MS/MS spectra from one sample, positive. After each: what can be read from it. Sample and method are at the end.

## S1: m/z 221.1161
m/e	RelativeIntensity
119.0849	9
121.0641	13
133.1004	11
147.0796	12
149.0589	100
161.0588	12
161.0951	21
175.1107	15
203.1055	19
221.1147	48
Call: Composition C13H17O3+; not identified further. (p = 1.00). Eluted at 5.9 min.
Peak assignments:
- 221.1147 C13H17O3+ (precursor)
- 203.1055 C13H15O2+ (H2O lost)
- 175.1107 C12H15O+ (CH2O2 lost)
- 161.0951 C11H13O+ (C2H4O2 lost)
- 161.0588 C10H9O2+ (C3H8O lost)
- 149.0589 C9H9O2+ (C4H8O lost)
- 147.0796 C10H11O+ (C3H6O2 lost)
- 133.1004 C10H13+ (C3H4O3 lost)
- 121.0641 C8H9O+
- 119.0849 C9H11+

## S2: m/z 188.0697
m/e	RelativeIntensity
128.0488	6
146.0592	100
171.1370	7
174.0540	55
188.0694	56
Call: Composition C11H10NO2+; not identified further. (p = 1.00). Eluted at 5.9 min.
Peak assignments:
- 188.0694 C11H10NO2+ (precursor)
- 174.0540 C10H8NO2+ (CH2 lost)
- 146.0592 C9H8NO+ (C2H2O lost)
- 128.0488 C9H6N+ (C2H4O2 lost)

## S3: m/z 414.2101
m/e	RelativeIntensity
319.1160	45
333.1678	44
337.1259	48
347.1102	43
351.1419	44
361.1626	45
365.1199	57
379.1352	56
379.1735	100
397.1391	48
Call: Ion C20H32NO8+, likely [M+NH4]+ of C20H28O8; structure open. (p = 0.97). Eluted at 5.9 min.
Peak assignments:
- 379.1735 C20H27O7+ (H2O + NH3 lost)
- 361.1626 C20H25O6+ (2 H2O + NH3 lost)
- 351.1419 C18H23O7+ (C2H9NO lost)
- 337.1259 C17H21O7+ (C3H11NO lost)
- 333.1678 C19H25O5+ (CH7NO3 lost)
- 319.1160 C17H19O6+ (C3H13NO2 lost)

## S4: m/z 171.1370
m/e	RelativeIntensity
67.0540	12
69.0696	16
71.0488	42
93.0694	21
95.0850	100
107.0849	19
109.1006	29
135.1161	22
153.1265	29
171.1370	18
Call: Ion C10H19O2+, likely [M+H]+ of C10H18O2; structure open. (p = 0.95). Eluted at 6.0 min.
Peak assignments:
- 171.1370 C10H19O2+ (precursor)
- 153.1265 C10H17O+ (H2O lost)
- 135.1161 C10H15+ (2 H2O lost)
- 109.1006 C8H13+ (C2H6O2 lost)
- 107.0849 C8H11+ (C2H8O2 lost)
- 95.0850 C7H11+ (C3H8O2 lost)
- 93.0694 C7H9+ (C3H10O2 lost)
- 71.0488 C4H7O+
- 69.0696 C5H9+
- 67.0540 C5H7+
Possible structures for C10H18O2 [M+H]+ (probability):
- 3-propan-2-ylheptane-2,6-dione, CC(=O)CCC(C(C)=O)C(C)C: 0.21
- delta-Decalactone, CCCCCC1CCCC(=O)O1: 0.08
- decane-2,9-dione, CC(=O)CCCCCCC(C)=O: 0.04
- something else: 0.67

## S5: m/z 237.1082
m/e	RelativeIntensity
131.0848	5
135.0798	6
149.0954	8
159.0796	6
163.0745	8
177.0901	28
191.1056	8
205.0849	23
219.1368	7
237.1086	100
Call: Ion C11H18NaO4+, likely [M+Na]+ of C11H18O4; structure open. This ion alone may not settle the call. (p = 0.92). Eluted at 6.0 min.
Peak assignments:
- 237.1086 C11H18NaO4+ (precursor)
- 177.0901 C11H13O2+ (H5NaO2 lost)
- 163.0745 C10H11O2+ (CH7NaO2 lost)
- 159.0796 C11H11O+ (H7NaO3 lost)
- 149.0954 C10H13O+ (CH5NaO3 lost)
- 135.0798 C9H11O+
- 131.0848 C10H11+

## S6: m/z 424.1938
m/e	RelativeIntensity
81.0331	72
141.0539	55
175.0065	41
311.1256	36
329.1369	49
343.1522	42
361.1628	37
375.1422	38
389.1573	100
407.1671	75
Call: Composition C21H30NO8+; not identified further. (p = 0.98). Eluted at 6.0 min.
Peak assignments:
- 407.1671 C21H27O8+ (NH3 lost)
- 389.1573 C21H25O7+ (H2O + NH3 lost)
- 375.1422 C20H23O7+ (CH7NO lost)
- 361.1628 C20H25O6+ (CH5NO2 lost)
- 343.1522 C20H23O5+ (CH7NO3 lost)
- 329.1369 C19H21O5+ (C2H9NO3 lost)
- 311.1256 C19H19O4+
- 141.0539 C7H9O3+
- 81.0331 C5H5O+

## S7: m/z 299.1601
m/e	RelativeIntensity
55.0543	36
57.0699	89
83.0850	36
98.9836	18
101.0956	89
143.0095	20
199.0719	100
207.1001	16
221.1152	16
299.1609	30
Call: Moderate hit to Bis(2-butoxyethyl) hydrogen phosphate, CCCCOCCOP(=O)(O)OCCOCCCC; C12H27O6P as [M+H]+. The formula is firmer than the structure. Eluted at 6.0 min.
Peak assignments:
- 299.1609 C12H28O6P+ (precursor)
- 199.0719 C6H16O5P+
- 143.0095 C2H8O5P+
- 101.0956 C6H13O+
- 98.9836 H4O4P+
- 83.0850 C6H11+
- 57.0699 C4H9+
- 55.0543 C4H7+

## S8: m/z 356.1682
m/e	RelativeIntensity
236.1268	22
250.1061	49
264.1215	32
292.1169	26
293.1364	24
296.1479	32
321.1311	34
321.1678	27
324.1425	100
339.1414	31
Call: Composition C17H26NO7+; not identified further. (p = 1.00). Eluted at 6.1 min.
Peak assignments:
- 339.1414 C17H23O7+ (NH3 lost)
- 324.1425 C16H22NO6+ (CH4O lost)
- 321.1311 C17H21O6+ (H2O + NH3 lost)
- 296.1479 C15H22NO5+ (C2H4O2 lost)
- 293.1364 C16H21O5+ (CH5NO2 lost)
- 292.1169 C15H18NO5+ (C2H8O2 lost)
- 264.1215 C14H18NO4+ (C3H8O3 lost)
- 250.1061 C13H16NO4+
- 236.1268 C13H18NO3+

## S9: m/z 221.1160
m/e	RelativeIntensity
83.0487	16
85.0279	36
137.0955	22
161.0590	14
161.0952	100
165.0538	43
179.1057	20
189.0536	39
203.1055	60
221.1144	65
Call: Unknown. Eluted at 6.1 min.

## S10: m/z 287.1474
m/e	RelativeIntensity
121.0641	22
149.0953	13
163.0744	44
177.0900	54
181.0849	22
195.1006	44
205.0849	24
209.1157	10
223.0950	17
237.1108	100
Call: Ion C14H23O6+, likely [M+H]+ of C14H22O6; structure open. (p = 0.97). Eluted at 6.1 min.
Peak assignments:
- 237.1108 C13H17O4+ (CH6O2 lost)
- 223.0950 C12H15O4+ (C2H8O2 lost)
- 209.1157 C12H17O3+ (C2H6O3 lost)
- 205.0849 C12H13O3+ (C2H10O3 lost)
- 195.1006 C11H15O3+ (C3H8O3 lost)
- 181.0849 C10H13O3+
- 177.0900 C11H13O2+
- 149.0953 C10H13O+
- 121.0641 C8H9O+

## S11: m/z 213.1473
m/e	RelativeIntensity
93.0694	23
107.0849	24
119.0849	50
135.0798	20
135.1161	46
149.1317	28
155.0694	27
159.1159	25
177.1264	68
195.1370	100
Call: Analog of Loliolide (CC1(C)CC(O)CC2(C)OC(=O)C=C12); mass difference +16.0313, +CH4. That gives C12H20O3 ([M+H]+). The formula is firmer than the structure. Eluted at 6.1 min.
Peak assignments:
- 195.1370 C12H19O2+ (H2O lost)
- 177.1264 C12H17O+ (2 H2O lost)
- 159.1159 C12H15+ (3 H2O lost)
- 149.1317 C11H17+ (CH2O2 + H2O lost)
- 135.1161 C10H15+ (C2H6O3 lost)
- 135.0798 C9H11O+ (C3H10O2 lost)
- 119.0849 C9H11+ (C3H10O3 lost)
- 107.0849 C8H11+
- 93.0694 C7H9+

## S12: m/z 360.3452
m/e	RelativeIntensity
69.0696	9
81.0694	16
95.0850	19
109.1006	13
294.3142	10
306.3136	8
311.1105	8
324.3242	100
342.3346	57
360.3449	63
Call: Ion C21H46NO3+, likely [M+H]+ of C21H45NO3; structure open. (p = 0.95). Eluted at 6.1 min.
Peak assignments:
- 360.3449 C21H46NO3+ (precursor)
- 342.3346 C21H44NO2+ (H2O lost)
- 324.3242 C21H42NO+ (2 H2O lost)
- 306.3136 C21H40N+ (3 H2O lost)
- 294.3142 C20H40N+ (CH6O3 lost)
- 109.1006 C8H13+
- 95.0850 C7H11+
- 81.0694 C6H9+
- 69.0696 C5H9+

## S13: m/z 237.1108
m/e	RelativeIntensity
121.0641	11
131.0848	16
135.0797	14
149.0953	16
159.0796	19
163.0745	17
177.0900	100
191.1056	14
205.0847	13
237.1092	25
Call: Composition C13H17O4+; not identified further. (p = 1.00). Eluted at 6.2 min.
Peak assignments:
- 237.1092 C13H17O4+ (precursor)
- 205.0847 C12H13O3+ (CH4O lost)
- 191.1056 C12H15O2+ (CH2O2 lost)
- 177.0900 C11H13O2+ (C2H4O2 lost)
- 163.0745 C10H11O2+ (C3H6O2 lost)
- 159.0796 C11H11O+ (C2H6O3 lost)
- 149.0953 C10H13O+ (C3H4O3 lost)
- 135.0797 C9H11O+
- 131.0848 C10H11+
- 121.0641 C8H9O+

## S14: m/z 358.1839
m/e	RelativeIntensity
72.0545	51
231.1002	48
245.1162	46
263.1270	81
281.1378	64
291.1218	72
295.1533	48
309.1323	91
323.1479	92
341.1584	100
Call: Ion C17H28NO7+, likely [M+NH4]+ of C17H24O7; structure open. Class: Prenol lipids. (p = 0.96). Eluted at 6.2 min.
Peak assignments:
- 341.1584 C17H25O7+ (NH3 lost)
- 323.1479 C17H23O6+ (H2O + NH3 lost)
- 309.1323 C16H21O6+ (CH7NO lost)
- 295.1533 C16H23O5+ (CH5NO2 lost)
- 291.1218 C16H19O5+ (CH9NO2 lost)
- 263.1270 C15H19O4+ (C2H9NO3 lost)
- 245.1162 C15H17O3+
- 231.1002 C14H15O3+

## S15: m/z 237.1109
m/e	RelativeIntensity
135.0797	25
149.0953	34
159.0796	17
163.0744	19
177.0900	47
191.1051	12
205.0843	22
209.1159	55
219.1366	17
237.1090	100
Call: Unassigned. Eluted at 6.3 min.

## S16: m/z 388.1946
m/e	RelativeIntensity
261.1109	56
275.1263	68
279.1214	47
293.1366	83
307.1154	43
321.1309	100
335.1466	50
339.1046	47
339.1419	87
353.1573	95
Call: Ion C18H30NO8+, likely [M+NH4]+ of C18H26O8; structure open. (p = 0.96). Eluted at 6.3 min.
Peak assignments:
- 353.1573 C18H25O7+ (H2O + NH3 lost)
- 339.1419 C17H23O7+ (CH7NO lost)
- 335.1466 C18H23O6+ (2 H2O + NH3 lost)
- 321.1309 C17H21O6+ (CH9NO2 lost)
- 307.1154 C16H19O6+ (C2H11NO2 lost)
- 293.1366 C16H21O5+ (C2H9NO3 lost)
- 279.1214 C15H19O5+
- 275.1263 C16H19O4+
- 261.1109 C15H17O4+

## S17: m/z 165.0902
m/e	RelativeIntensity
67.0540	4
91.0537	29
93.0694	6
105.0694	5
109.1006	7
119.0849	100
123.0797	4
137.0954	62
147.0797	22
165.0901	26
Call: Composition C10H13O2+; not identified further. (p = 1.00). Eluted at 6.3 min.
Peak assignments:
- 165.0901 C10H13O2+ (precursor)
- 147.0797 C10H11O+ (H2O lost)
- 137.0954 C9H13O+ (CO lost)
- 123.0797 C8H11O+ (C2H2O lost)
- 119.0849 C9H11+ (CH2O2 lost)
- 109.1006 C8H13+ (C2O2 lost)
- 105.0694 C8H9+ (C2H4O2 lost)
- 93.0694 C7H9+ (C3H4O2 lost)
- 91.0537 C7H7+ (C3H6O2 lost)
- 67.0540 C5H7+ (C5H6O2 lost)

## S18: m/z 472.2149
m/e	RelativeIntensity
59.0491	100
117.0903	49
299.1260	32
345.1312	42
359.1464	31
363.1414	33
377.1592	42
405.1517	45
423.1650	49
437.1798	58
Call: Ion C22H34NO10+, likely [M+NH4]+ of C22H30O10; structure open. (p = 0.90). Eluted at 6.3 min.
Peak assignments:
- 405.1517 C21H25O8+ (CH9NO2 lost)
- 363.1414 C19H23O7+
- 359.1464 C20H23O6+
- 345.1312 C19H21O6+
- 117.0903 C6H13O2+
- 59.0491 C3H7O+

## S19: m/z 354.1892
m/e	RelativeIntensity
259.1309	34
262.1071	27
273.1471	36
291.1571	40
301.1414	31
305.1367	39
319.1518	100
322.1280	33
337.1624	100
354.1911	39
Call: Composition C18H28NO6+; not identified further. (p = 1.00). Eluted at 6.3 min.
Peak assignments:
- 354.1911 C18H28NO6+ (precursor)
- 337.1624 C18H25O6+ (NH3 lost)
- 319.1518 C18H23O5+ (H2O + NH3 lost)
- 305.1367 C17H21O5+ (CH7NO lost)
- 301.1414 C18H21O4+ (2 H2O + NH3 lost)
- 291.1571 C17H23O4+ (CH5NO2 lost)
- 273.1471 C17H21O3+ (CH7NO3 lost)
- 259.1309 C16H19O3+ (C2H9NO3 lost)

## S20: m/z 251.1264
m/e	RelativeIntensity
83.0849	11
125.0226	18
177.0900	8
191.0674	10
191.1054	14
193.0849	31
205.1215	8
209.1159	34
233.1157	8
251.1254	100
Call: Composition C14H19O4+; not identified further. (p = 1.00). Eluted at 6.4 min.
Peak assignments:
- 251.1254 C14H19O4+ (precursor)
- 233.1157 C14H17O3+ (H2O lost)
- 209.1159 C12H17O3+ (C2H2O lost)
- 205.1215 C13H17O2+ (CH2O2 lost)
- 193.0849 C11H13O3+ (C3H6O lost)
- 191.1054 C12H15O2+ (C2H4O2 lost)
- 177.0900 C11H13O2+ (C3H6O2 lost)
- 125.0226 C6H5O3+
- 83.0849 C6H11+

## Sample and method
Listed for the study as a whole: environmental samples, Synechococcus
MS platform: Q Exactive Plus
Study design: Interlaboratory comparison of LC-MS analysis of marine dissolved organic matter and algal extracts. Samples include an algal extract (A), a marine sample (M), and mixtures of the algal extract spiked into M at different amounts, run in triplicate.
Preparation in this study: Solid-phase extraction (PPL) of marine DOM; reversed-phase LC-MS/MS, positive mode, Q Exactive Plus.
Material: marine dissolved organic matter
Method: positive mode MS2, Q Exactive Plus
Study: DOM Inter-Laboratory-LCMS-2021-Lab030
Repository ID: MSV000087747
